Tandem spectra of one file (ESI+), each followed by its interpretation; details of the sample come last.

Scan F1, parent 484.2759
86.0605 = 7 "C4H8NO+", 86.0969 = 26 "C5H12N+", 127.0867 = 47 "C6H11N2O+",
143.1179 = 8 "C7H15N2O+", 155.0814 = 56 "C7H11N2O2+", 171.0764 = 6 "C7H11N2O3+",
171.1127 = 23 "C8H15N2O2+", 181.0970 = 13 "C9H13N2O2+", 183.1491 = 12 "C10H19N2O+",
199.1077 = 10 "C9H15N2O3+", 229.1546 = 100 "C11H21N2O3+", 238.1184 = 16 "C11H16N3O3+",
256.1289 = 9 "C11H18N3O4+", 286.1759 = 50 "C13H24N3O4+", 353.1817 = 17 "C16H25N4O5+",
387.2235 = 7 "C17H31N4O6+ (C5H7NO lost)", 466.2658 = 7 "C22H36N5O6+ (H2O lost)", 484.2776 = 77 "C22H38N5O7+ (precursor)"
Assignment: Ion C22H38N5O7+, likely [M+H]+ of C22H37N5O7; structure open. Likely class: Polypeptides. (p = 0.97). RT = 1.6 min

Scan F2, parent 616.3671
86.0605 = 26 "C4H8NO+", 86.0969 = 35 "C5H12N+", 128.0706 = 21 "C6H10NO2+",
143.0814 = 23 "C6H11N2O2+", 143.1178 = 17 "C7H15N2O+", 145.0970 = 39 "C6H13N2O2+",
163.1075 = 21 "C6H15N2O3+", 171.0762 = 100 "C7H11N2O3+", 188.1028 = 14 "C7H14N3O3+",
256.1653 = 12 "C12H22N3O3+", 258.1809 = 9 "C12H24N3O3+", 284.1601 = 29 "C13H22N3O4+",
341.1817 = 6, 426.2707 = 9, 428.2502 = 12 "C19H34N5O6+",
446.2606 = 61 "C19H36N5O7+", 454.2657 = 9 "C21H36N5O6+", 616.3665 = 54 "C27H50N7O9+ (precursor)"
Assignment: Ion C27H50N7O9+, likely [M+H]+ of C27H49N7O9; structure open. Likely class: Carboxylic acids and derivatives. (p = 0.94). RT = 1.4 min

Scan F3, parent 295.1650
86.0970 = 100 "C5H12N+", 136.0758 = 18 "C8H10NO+", 165.0547 = 7 "C9H9O3+",
182.0812 = 15 "C9H12NO3+", 295.1650 = 5 "C15H23N2O4+ (precursor)"
Assignment: Ion formula C15H23N2O4+; adduct and structure open. Likely class: Carboxylic acids and derivatives. (p = 1.00). RT = 1.7 min

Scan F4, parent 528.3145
84.0813 = 18 "C5H10N+", 101.1077 = 3 "C5H13N2+", 127.0866 = 20 "C6H11N2O+",
129.1023 = 46 "C6H13N2O+", 130.0863 = 7 "C6H12NO2+", 147.1127 = 15 "C6H15N2O2+",
155.0814 = 14 "C7H11N2O2+", 157.0971 = 14 "C7H13N2O2+", 211.1440 = 4 "C11H19N2O2+",
226.1547 = 16 "C11H20N3O2+", 228.1352 = 3 "C10H18N3O3+", 228.1704 = 9 "C11H22N3O2+",
244.1653 = 35 "C11H22N3O3+", 283.1765 = 3, 294.1815 = 3 "C15H24N3O3+",
301.1866 = 26 "C13H25N4O4+", 372.2240 = 17 "C16H30N5O5+", 528.3146 = 100 "C23H42N7O7+ (precursor)"
Assignment: Ion C23H42N7O7+, likely [M+H]+ of C23H41N7O7; structure open. Likely class: Polypeptides. (p = 0.91). RT = 0.7 min

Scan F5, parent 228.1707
84.0813 = 15 "C5H10N+", 85.0401 = 2, 86.0969 = 2,
99.0921 = 6 "C5H11N2+", 112.0759 = 5 "C6H10NO+", 127.0867 = 25 "C6H11N2O+",
129.1023 = 20 "C6H13N2O+ (C5H9NO lost)", 138.1277 = 4, 155.0814 = 3,
183.1492 = 23 "C10H19N2O+ (CH3NO lost)", 211.1440 = 100 "C11H19N2O2+ (NH3 lost)", 228.1706 = 58 "C11H22N3O2+ (precursor)"
Assignment: Ion C11H22N3O2+, likely [M+H]+ of C11H21N3O2; structure open. (p = 0.91). RT = 0.8 min.
Possible structures for C11H21N3O2 [M+H]+ (probability): 3-(4-aminobutyl)-6-propan-2-ylpiperazine-2,5-dione, CC(C)C1NC(=O)C(CCCCN)NC1=O (in silico) 0.18 | not listed 0.82

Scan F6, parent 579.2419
86.0606 = 47 "C4H8NO+", 86.0970 = 4, 101.0714 = 5 "C4H9N2O+",
120.0810 = 16 "C8H10N+", 129.0659 = 9 "C5H9N2O2+", 134.0449 = 10 "C4H8NO4+",
143.0815 = 32 "C6H11N2O2+", 169.1337 = 4, 171.0764 = 72 "C7H11N2O3+",
177.1023 = 9 "C10H13N2O+", 205.0815 = 10 "C7H13N2O5+", 214.1186 = 6 "C9H16N3O3+",
242.1135 = 35 "C10H16N3O4+", 262.1029 = 5 "C9H16N3O6+", 318.1288 = 12,
375.1510 = 100 "C14H23N4O8+", 418.2083 = 4, 446.2035 = 5
Assignment: Ion C25H35N6O10+, likely [M+H]+ of C25H34N6O10; structure open. Likely class: Carboxylic acids and derivatives. (p = 0.91). RT = 1.9 min.
Possible structures for C25H34N6O10 [M+H]+ (probability): CC(NC(=O)CNC(=O)C1CC(O)CN1C(=O)C(Cc1ccccc1)NC(=O)CN)C(=O)NC(CC(=O)O)C(=O)O (in silico) 0.21 | not listed 0.79

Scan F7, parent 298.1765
84.0813 = 31 "C5H10N+", 86.0970 = 54 "C5H12N+", 98.0969 = 52 "C6H12N+",
100.0761 = 5 "C5H10NO+", 167.1543 = 100 "C10H19N2+", 181.1338 = 2,
195.1493 = 70 "C11H19N2O+", 201.1234 = 26 "C9H17N2O3+ (C5H7NO lost)", 211.1443 = 3,
223.1441 = 60 "C12H19N2O2+ (C2H5NO2 lost)", 298.1761 = 81 "C14H24N3O4+ (precursor)"
Assignment: Best ion formula, uncertain: C14H24N3O4+. (p = 0.51). RT = 1.6 min

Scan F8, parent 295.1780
84.0813 = 18 "C5H10N+", 86.0969 = 23 "C5H12N+", 95.0608 = 9 "C5H7N2+",
109.0763 = 70 "C6H9N2+", 110.0715 = 10 "C5H8N3+", 119.0605 = 29 "C7H7N2+",
121.0762 = 84 "C7H9N2+", 129.1022 = 7 "C6H13N2O+", 136.0868 = 100 "C7H10N3+",
147.0552 = 71 "C8H7N2O+", 164.0818 = 28 "C8H10N3O+", 180.1017 = 7 "C10H14NO2+",
182.0924 = 11 "C8H12N3O2+", 232.1440 = 8 "C13H18N3O+ (CH5NO2 lost)", 249.1708 = 9 "C13H21N4O+ (CH2O2 lost)",
277.1659 = 12 "C14H21N4O2+ (H2O lost)", 278.1495 = 30 "C14H20N3O3+ (NH3 lost)", 295.1764 = 81 "C14H23N4O3+ (precursor)"
Assignment: Ion C14H23N4O3+, likely [M+H]+ of C14H22N4O3; structure open. Likely class: Carboxylic acids and derivatives. (p = 0.93). RT = 0.8 min

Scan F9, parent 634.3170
86.0606 = 34 "C4H8NO+", 120.0809 = 22 "C8H10N+", 127.0867 = 25 "C6H11N2O+",
128.0707 = 13 "C6H10NO2+", 143.0815 = 13 "C6H11N2O2+", 145.0971 = 42 "C6H13N2O2+",
155.0815 = 28 "C7H11N2O2+", 163.1076 = 19 "C6H15N2O3+", 166.0862 = 12 "C9H12NO2+",
171.0764 = 40 "C7H11N2O3+", 177.1023 = 21 "C10H13N2O+", 242.1498 = 57 "C11H20N3O3+",
260.1603 = 50 "C11H22N3O4+", 317.1819 = 17 "C13H25N4O5+", 388.1823 = 11 "C15H26N5O7+",
412.2191 = 19 "C18H30N5O6+", 430.2296 = 100 "C18H32N5O7+", 634.3193 = 75 "C29H44N7O9+ (precursor)"
Assignment: Ion C29H44N7O9+, likely [M+H]+ of C29H43N7O9; structure open. Likely class: Carboxylic acids and derivatives. (p = 0.92). RT = 1.0 min

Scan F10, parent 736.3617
86.0606 = 45 "C4H8NO+", 116.0709 = 14 "C5H10NO2+", 127.0867 = 17 "C6H11N2O+",
141.1022 = 18 "C7H13N2O+", 143.0815 = 18 "C6H11N2O2+", 155.0815 = 21 "C7H11N2O2+",
169.0972 = 25 "C8H13N2O2+", 171.0764 = 58 "C7H11N2O3+", 173.0921 = 33 "C7H13N2O3+",
226.1186 = 27 "C10H16N3O3+", 260.1241 = 26 "C10H18N3O5+", 268.1293 = 14 "C12H18N3O4+",
283.1400 = 13, 311.1711 = 10, 341.1816 = 18,
396.1877 = 16, 398.2033 = 10, 736.3621 = 100 "C32H50N9O11+ (precursor)"
Assignment: Ion C32H50N9O11+, likely [M+H]+ of C32H49N9O11; structure open. Likely class: Polypeptides. (p = 0.93). RT = 1.4 min

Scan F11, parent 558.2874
86.0605 = 35 "C4H8NO+", 86.0969 = 23 "C5H12N+", 143.0815 = 22 "C6H11N2O2+",
155.0815 = 7 "C7H11N2O2+", 157.1334 = 12 "C8H17N2O+", 171.0763 = 89 "C7H11N2O3+",
188.1029 = 17 "C7H14N3O3+", 189.0869 = 13 "C7H13N2O4+", 214.1184 = 13 "C9H16N3O3+",
242.1134 = 100 "C10H16N3O4+", 246.1082 = 12 "C9H16N3O5+", 299.1354 = 10 "C12H19N4O5+",
327.2024 = 32, 342.1767 = 13, 355.1974 = 25,
370.1709 = 25 "C15H24N5O6+", 430.2294 = 54 "C18H32N5O7+", 483.2560 = 15 "C21H35N6O7+ (C2H5NO2 lost)"
Assignment: Ion C23H40N7O9+, likely [M+H]+ of C23H39N7O9; structure open. (p = 0.93). RT = 1.1 min

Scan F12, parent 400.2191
101.0714 = 9 "C4H9N2O+", 116.0709 = 22 "C5H10NO2+", 127.0867 = 41 "C6H11N2O+",
129.1023 = 12 "C6H13N2O+", 141.1022 = 26 "C7H13N2O+", 155.0815 = 51 "C7H11N2O2+",
169.0972 = 41 "C8H13N2O2+", 169.1335 = 38 "C9H17N2O+", 173.0921 = 22 "C7H13N2O3+",
197.1285 = 12 "C10H17N2O2+", 226.1187 = 29 "C10H16N3O3+", 244.1292 = 100 "C10H18N3O4+",
254.1498 = 18 "C12H20N3O3+", 272.1603 = 20 "C12H22N3O4+", 297.1920 = 28 "C14H25N4O3+",
301.1506 = 28 "C12H21N4O5+ (C5H9NO lost)", 325.1869 = 20 "C15H25N4O4+ (C2H5NO2 lost)", 400.2216 = 21 "C17H30N5O6+ (precursor)"
Assignment: Ion C17H30N5O6+, likely [M+H]+ of C17H29N5O6; structure open. Likely class: Polypeptides. (p = 0.96). RT = 0.9 min.
Possible structures for C17H29N5O6 [M+H]+ (probability): CC(NC(=O)C1CCCN1C(=O)CNC(=O)C(N)C(C)C)C(=O)NCC(=O)O (in silico) 0.23 | not listed 0.77

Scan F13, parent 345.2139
86.0970 = 51 "C5H12N+", 132.1020 = 2, 136.0758 = 2,
143.1179 = 100 "C7H15N2O+", 171.1128 = 48 "C8H15N2O2+", 175.1077 = 89 "C7H15N2O3+",
185.1649 = 2, 189.1234 = 2, 225.1597 = 11 "C12H21N2O2+",
270.1811 = 11 "C13H24N3O3+ (C2H5NO2 lost)", 327.2030 = 2
Assignment: Ion C15H29N4O5+, likely [M+H]+ of C15H28N4O5; structure open. Likely class: Polypeptides. (p = 0.96). RT = 1.4 min.
Possible structures for C15H28N4O5 [M+H]+ (probability): CCC(C)C(NC(=O)CN)C(=O)NCC(=O)NC(C(=O)O)C(C)C (in silico) 0.06 | CC(C)CC(NC(=O)CN)C(=O)NCC(=O)NC(C(=O)O)C(C)C (in silico) 0.06 | not listed 0.88

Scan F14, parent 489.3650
86.0969 = 100 "C5H12N+", 132.1019 = 4 "C6H14NO2+", 136.0758 = 2,
182.0812 = 6 "C9H12NO3+", 199.1804 = 3, 245.1859 = 46 "C12H25N2O3+",
295.1651 = 13
Assignment: Ion formula C24H49N4O6+; adduct and structure open. Likely class: Carboxylic acids and derivatives. (p = 0.98). RT = 1.9 min.
Possible structures for C12H24N2O3 [2M+H]+ (probability): H-Leu-Ile-OH, CCC(C)C(NC(=O)C(N)CC(C)C)C(=O)O 0.27 | Leucylleucine, CC(C)CC(N)C(=O)NC(CC(C)C)C(=O)O 0.13 | Isoleucylisoleucine, CCC(C)C(N)C(=O)NC(C(=O)O)C(C)CC 0.11 | H-Ile-Leu-OH, CCC(C)C(N)C(=O)NC(CC(C)C)C(=O)O 0.09 | not listed 0.40

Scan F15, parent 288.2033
86.0969 = 19 "C5H12N+", 112.0872 = 7 "C5H10N3+", 115.0868 = 3 "C5H11N2O+",
116.0708 = 5 "C5H10NO2+", 129.1023 = 4 "C6H13N2O+", 140.0818 = 2 "C6H10N3O+",
143.1179 = 11, 156.1131 = 6 "C7H14N3O+", 157.1084 = 4 "C6H13N4O+",
158.0924 = 8 "C6H12N3O2+", 171.1128 = 2, 175.1190 = 49 "C6H15N4O2+",
225.1712 = 2 "C11H21N4O+ (CH5NO2 lost)", 228.1704 = 5 "C11H22N3O2+ (CH4N2O lost)", 229.1546 = 7 "C11H21N2O3+ (CH5N3 lost)",
253.1658 = 2 "C12H21N4O2+ (H2O + NH3 lost)", 271.1763 = 17, 288.2028 = 100 "C12H26N5O3+ (precursor)"
Assignment: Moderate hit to isoleucylarginine, CCC(C)C(N)C(=O)NC(CCCN=C(N)N)C(=O)O; C12H25N5O3 as [M+H]+. The formula is firmer than the structure. (Carboxylic acids and derivatives). RT = 0.4 min

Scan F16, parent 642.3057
86.0606 = 20 "C4H8NO+", 86.0969 = 10 "C5H12N+", 127.0867 = 12 "C6H11N2O+",
141.0659 = 4, 143.0815 = 11 "C6H11N2O2+", 155.0815 = 19 "C7H11N2O2+",
169.1335 = 7 "C9H17N2O+", 171.0764 = 47 "C7H11N2O3+", 183.1492 = 39 "C10H19N2O+",
189.1233 = 6 "C8H17N2O3+", 211.1440 = 24 "C11H19N2O2+", 268.1292 = 19 "C12H18N3O4+",
268.1650 = 6 "C13H22N3O3+", 286.1760 = 46 "C13H24N3O4+", 343.1974 = 7,
353.2182 = 26, 381.2132 = 18, 456.2453 = 100
Assignment: Ion C27H44N7O11+, likely [M+H]+ of C27H43N7O11; structure open. Likely class: Polypeptides. (p = 0.93). RT = 1.9 min

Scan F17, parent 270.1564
98.0604 = 3, 110.0715 = 6 "C5H8N3+", 111.0750 = 3,
156.0766 = 6 "C6H10N3O2+", 157.0807 = 4, 165.0658 = 4 "C8H9N2O2+",
165.1022 = 5 "C9H13N2O+", 183.1128 = 3, 192.1131 = 5 "C10H14N3O+ (CH6N2O2 lost)",
193.0971 = 100 "C10H13N2O2+ (CH7N3O lost)", 210.1236 = 10 "C10H16N3O2+ (CH4N2O lost)", 211.1077 = 42 "C10H15N2O3+ (CH5N3 lost)",
235.1188 = 18 "C11H15N4O2+ (H2O + NH3 lost)", 252.1454 = 83 "C11H18N5O2+ (H2O lost)", 270.1559 = 81 "C11H20N5O3+ (precursor)"
Assignment: Ion C11H20N5O3+, likely [M+H]+ of C11H19N5O3; structure open. (p = 0.92). RT = 0.7 min.
Possible structures for C11H19N5O3 [M+H]+ (probability): N=C(N)NCCCC1NC(=O)C2(O)CCCN2C1=O (in silico) 0.16 | N=C(N)NCCCC1(O)NC(=O)C2CCCN2C1=O (in silico) 0.03 | not listed 0.81

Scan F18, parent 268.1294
85.0654 = 5, 86.0970 = 2, 95.0609 = 5 "C5H7N2+",
110.0716 = 100 "C5H8N3+", 112.0873 = 4 "C5H10N3+", 156.0768 = 65 "C6H10N3O2+",
194.1289 = 3, 222.1237 = 29 "C11H16N3O2+ (CH2O2 lost)", 250.1189 = 2 "C12H16N3O3+ (H2O lost)",
268.1298 = 70 "C12H18N3O4+ (precursor)"
Assignment: Level 3: related to the [M+H]+ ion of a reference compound, CCC(=O)NC(Cc1c[nH]cn1)C(=O)O, with +C3H4O (+56.0262 Da). Ion C12H18N3O4+, neutral C12H17N3O4. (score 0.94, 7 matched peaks) May be an in-source fragment of F16. RT = 1.9 min

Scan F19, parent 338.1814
84.0813 = 3, 112.0872 = 10 "C5H10N3+", 115.0868 = 5 "C5H11N2O+",
116.0709 = 7 "C5H10NO2+", 120.0810 = 4 "C8H10N+", 130.0974 = 3 "C5H12N3O+",
136.0757 = 31 "C8H10NO+", 140.0818 = 4, 157.1083 = 5 "C6H13N4O+",
158.0924 = 11 "C6H12N3O2+", 175.1190 = 48 "C6H15N4O2+", 192.1132 = 3,
206.0924 = 9 "C10H12N3O2+", 278.1498 = 4 "C14H20N3O3+ (CH4N2O lost)", 279.1339 = 5 "C14H19N2O4+ (CH5N3 lost)",
303.1455 = 3 "C15H19N4O3+ (H2O + NH3 lost)", 321.1557 = 17 "C15H21N4O4+ (NH3 lost)", 338.1821 = 100 "C15H24N5O4+ (precursor)"
Assignment: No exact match. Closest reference: 2-(2-amino-3-phenylpropanamido)-5-carbamimidamidopentanoic acid, N=C(N)NCCCC(NC(=O)C(N)Cc1ccccc1)C(=O)O ([M+H]+ 322.1874), shifted by +15.9949 (+O). That gives C15H23N5O4 ([M+H]+). Treat the relationship as a lead only. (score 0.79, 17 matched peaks). RT = 0.7 min

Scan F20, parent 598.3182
86.0969 = 31 "C5H12N+", 127.0867 = 84 "C6H11N2O+", 155.0815 = 90 "C7H11N2O2+",
183.1492 = 65 "C10H19N2O+", 189.1233 = 10 "C8H17N2O3+", 194.0924 = 12 "C9H12N3O2+",
211.1441 = 29 "C11H19N2O2+", 220.1080 = 12 "C11H14N3O2+", 238.1186 = 23 "C11H16N3O3+",
240.1705 = 14 "C12H22N3O2+", 256.1291 = 12 "C11H18N3O4+", 268.1653 = 20 "C13H22N3O3+",
286.1755 = 55 "C13H24N3O4+", 295.1398 = 10, 343.1975 = 22,
505.2770 = 17 "C24H37N6O6+ (C2H7NO3 lost)", 523.2875 = 21 "C24H39N6O7+ (C2H5NO2 lost)", 598.3196 = 100 "C26H44N7O9+ (precursor)"
Assignment: Ion C26H44N7O9+, likely [M+H]+ of C26H43N7O9; structure open. Likely class: Polypeptides. (p = 0.93). RT = 2.0 min

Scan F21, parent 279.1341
84.0813 = 4 "C5H10N+", 86.0605 = 2 "C4H8NO+", 86.0970 = 8 "C5H12N+",
101.0714 = 4 "C4H9N2O+", 116.0709 = 8 "C5H10NO2+", 120.0810 = 6 "C8H10N+",
127.0868 = 1 "C6H11N2O+", 129.0660 = 2 "C5H9N2O2+", 129.1023 = 2 "C6H13N2O+",
136.0757 = 13 "C8H10NO+", 165.0546 = 4 "C9H9O3+", 169.1329 = 1,
175.1190 = 3, 182.0812 = 10 "C9H12NO3+ (C5H7NO lost)", 215.1387 = 4,
233.1278 = 6 "C13H17N2O2+ (CH2O2 lost)", 261.1312 = 2, 279.1338 = 100 "C14H19N2O4+ (precursor)"
Assignment: Ion C14H19N2O4+, likely [M+H]+ of C14H18N2O4; structure open. Likely class: Carboxylic acids and derivatives. (p = 0.80). RT = 1.0 min

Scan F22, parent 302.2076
84.0813 = 3, 86.0969 = 94 "C5H12N+", 118.0864 = 5 "C5H12NO2+",
129.1023 = 2, 132.1019 = 8 "C6H14NO2+", 143.1178 = 100 "C7H15N2O+",
157.1335 = 100 "C8H17N2O+", 171.1127 = 33 "C8H15N2O2+", 185.1284 = 28 "C9H17N2O2+",
189.1233 = 3, 199.1805 = 2, 215.1178 = 3,
231.1700 = 5 "C11H23N2O3+ (C3H5NO lost)", 243.1126 = 6
Assignment: Ion C14H28N3O4+, likely [M+H]+ of C14H27N3O4; structure open. (p = 0.98). RT = 1.4 min.
Possible structures for C14H27N3O4 [M+H]+ (probability): Ala-Val-Leu, CC(C)CC(NC(=O)C(NC(=O)C(C)N)C(C)C)C(=O)O 0.09 | Ala-Val-Ile, CCC(C)C(NC(=O)C(NC(=O)C(C)N)C(C)C)C(=O)O 0.06 | not listed 0.85

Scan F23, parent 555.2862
86.0606 = 6 "C4H8NO+", 86.0970 = 100 "C5H12N+", 127.0866 = 3,
129.1023 = 2, 136.0757 = 8 "C8H10NO+", 155.0814 = 4,
165.0546 = 5 "C9H9O3+", 169.1335 = 5 "C9H17N2O+", 171.0763 = 3,
182.0812 = 26 "C9H12NO3+", 197.1284 = 29 "C10H17N2O2+", 244.1655 = 2,
249.1596 = 3, 261.1266 = 11, 295.1651 = 52 "C15H23N2O4+",
414.2345 = 2
Assignment: Ion formula C26H43N4O7S+; adduct and structure open. Likely class: Polypeptides. (p = 0.95). RT = 1.9 min

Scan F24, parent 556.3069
84.0449 = 3, 86.0605 = 3, 86.0969 = 3,
101.0713 = 6 "C4H9N2O+", 115.0867 = 3, 127.0866 = 32 "C6H11N2O+",
129.1023 = 17 "C6H13N2O+", 130.0499 = 8 "C5H8NO3+", 147.0763 = 32 "C5H11N2O3+",
155.0814 = 33 "C7H11N2O2+", 157.0971 = 11 "C7H13N2O2+", 211.1439 = 3,
227.1024 = 7 "C10H15N2O4+", 244.1290 = 100 "C10H18N3O4+", 284.1240 = 4,
301.1503 = 51 "C12H21N4O5+", 400.2187 = 20 "C17H30N5O6+", 556.3105 = 10 "C24H42N7O8+ (precursor)"
Assignment: Ion C24H42N7O8+, likely [M+H]+ of C24H41N7O8; structure open. (p = 0.97). RT = 1.3 min

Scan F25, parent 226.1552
84.0812 = 6 "C5H10N+", 125.0709 = 21 "C6H9N2O+", 153.0656 = 3,
181.1333 = 7 "C10H17N2O+ (CH3NO lost)", 209.1282 = 100 "C11H17N2O2+ (NH3 lost)", 226.1546 = 56 "C11H20N3O2+ (precursor)"
Assignment: Ion formula C11H20N3O2+; adduct and structure open. Likely class: Carboxylic acids and derivatives. (p = 0.99). RT = 0.7 min

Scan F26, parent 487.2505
86.0605 = 81 "C4H8NO+", 86.0969 = 43 "C5H12N+", 101.0714 = 8 "C4H9N2O+",
129.0659 = 9 "C5H9N2O2+", 143.0815 = 32 "C6H11N2O2+", 143.1178 = 10 "C7H15N2O+",
147.0764 = 6 "C5H11N2O3+", 155.0815 = 7 "C7H11N2O2+", 171.0763 = 58 "C7H11N2O3+",
186.0872 = 6 "C7H12N3O3+", 189.0869 = 23 "C7H13N2O4+", 204.0978 = 7 "C7H14N3O4+",
228.0977 = 10 "C9H14N3O4+", 242.1496 = 6 "C11H20N3O3+", 246.1083 = 100 "C9H16N3O5+",
271.1761 = 7 "C12H23N4O3+", 317.1454 = 65 "C12H21N4O6+", 487.2574 = 6
Assignment: Ion C20H35N6O8+, likely [M+H]+ of C20H34N6O8; structure open. (p = 0.96). RT = 1.1 min

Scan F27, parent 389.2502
86.0606 = 3, 86.0969 = 6 "C5H12N+", 112.0872 = 5 "C5H10N3+",
115.0868 = 6 "C5H11N2O+", 144.0766 = 3, 158.0923 = 5 "C6H12N3O2+",
175.1189 = 13 "C6H15N4O2+", 197.1035 = 3, 223.1189 = 3,
225.1710 = 3, 232.1403 = 11 "C8H18N5O3+", 241.1293 = 16 "C10H17N4O3+",
258.1559 = 8 "C10H20N5O3+", 259.1400 = 5 "C10H19N4O4+", 271.1763 = 7 "C12H23N4O3+",
276.1664 = 82 "C10H22N5O4+", 345.2245 = 4 "C14H29N6O4+ (C2H4O lost)", 389.2506 = 100 "C16H33N6O5+ (precursor)"
Assignment: Ion C16H33N6O5+, likely [M+H]+ of C16H32N6O5; structure open. Likely class: Polypeptides. (p = 0.93). RT = 0.8 min

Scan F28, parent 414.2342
86.0969 = 18 "C5H12N+", 115.0868 = 9 "C5H11N2O+", 127.0867 = 34 "C6H11N2O+",
129.1023 = 5 "C6H13N2O+", 141.1022 = 25 "C7H13N2O+", 143.1178 = 5 "C7H15N2O+",
147.0764 = 6 "C5H11N2O3+", 155.0814 = 45 "C7H11N2O2+", 169.0971 = 37 "C8H13N2O2+",
171.1128 = 5 "C8H15N2O2+", 187.1077 = 6 "C8H15N2O3+", 226.1185 = 21 "C10H16N3O3+",
244.1290 = 100 "C10H18N3O4+", 268.1654 = 8 "C13H22N3O3+", 301.1506 = 30 "C12H21N4O5+",
311.2075 = 11 "C15H27N4O3+", 339.2026 = 10 "C16H27N4O4+ (C2H5NO2 lost)", 414.2338 = 30 "C18H32N5O6+ (precursor)"
Assignment: Ion C18H32N5O6+, likely [M+H]+ of C18H31N5O6; structure open. Likely class: Polypeptides. (p = 1.00). RT = 1.1 min

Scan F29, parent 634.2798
86.0606 = 63 "C4H8NO+", 86.0970 = 5 "C5H12N+", 120.0810 = 41 "C8H10N+",
143.0816 = 28 "C6H11N2O2+", 171.0764 = 100 "C7H11N2O3+", 188.1030 = 51 "C7H14N3O3+",
189.0870 = 95 "C7H13N2O4+", 203.1179 = 8 "C12H15N2O+", 231.1126 = 5 "C13H15N2O2+",
242.1134 = 5 "C10H16N3O4+", 290.1499 = 21 "C15H20N3O3+", 299.1352 = 7,
318.1448 = 36 "C16H20N3O4+", 336.1553 = 8, 375.1666 = 6,
418.2084 = 30, 446.2035 = 42, 506.2249 = 32 "C23H32N5O8+"
Assignment: Ion C28H40N7O10+, likely [M+H]+ of C28H39N7O10; structure open. (p = 0.96). RT = 1.7 min

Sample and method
Mass spectrometer: Q Exactive
Run type: medium control
Extract: PPL SPE, not acidified
Medium: iron-free medium
Data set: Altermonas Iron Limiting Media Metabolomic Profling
